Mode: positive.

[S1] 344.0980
1) mz=141.1024 int=162
2) mz=164.0708 int=142 [C9H10NO2+]
3) mz=180.0656 int=999 [C9H10NO3+]
4) mz=183.1491 int=120
5) mz=196.0605 int=163 [C9H10NO4+]
6) mz=197.0685 int=578 [C9H11NO4+•]
7) mz=208.0605 int=100 [C10H10NO4+]
8) mz=211.1079 int=663
9) mz=212.1029 int=140
10) mz=218.0814 int=188 [C12H12NO3+]
11) mz=234.0766 int=103 [C12H12NO4+]
12) mz=236.0916 int=149 [C12H14NO4+]
13) mz=246.0763 int=444 [C13H12NO4+ (loss of CH6O5)]
14) mz=262.0713 int=374 [C13H12NO5+ (loss of CH6O4)]
15) mz=264.0871 int=489 [C13H14NO5+ (loss of CH4O4)]
16) mz=280.0820 int=489 [C13H14NO6+ (loss of CH2O2 + H2O)]
17) mz=282.0974 int=171 [C13H16NO6+ (loss of CH2O3)]
18) mz=290.0664 int=163 [C14H12NO6+ (loss of 3 H2O)]
19) mz=298.0924 int=761 [C13H16NO7+ (loss of CH2O2)]
20) mz=308.0768 int=318 [C14H14NO7+ (loss of 2 H2O)]
21) mz=326.0877 int=302 [C14H16NO8+ (loss of H2O)]
22) mz=344.0981 int=397 [C14H18NO9+ precursor]
What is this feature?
C14H18NO9+; most likely C14H17NO9 as [M+H]+. No structure assigned. Confidence 0.92. Observed at 1.2 min.

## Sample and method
Organism or sample type: Herbiconiux sp. YR403
Mass spectrometer: Q Exactive
Preparation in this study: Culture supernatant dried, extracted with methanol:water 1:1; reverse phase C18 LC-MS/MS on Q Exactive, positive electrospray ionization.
Strain: Herbiconiux sp. YR403
Material: culture supernatant
Method: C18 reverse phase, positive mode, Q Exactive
Medium: R2A
Extract: methanol-water (1:1)
Dataset: Populus trees 153 microbial isolates
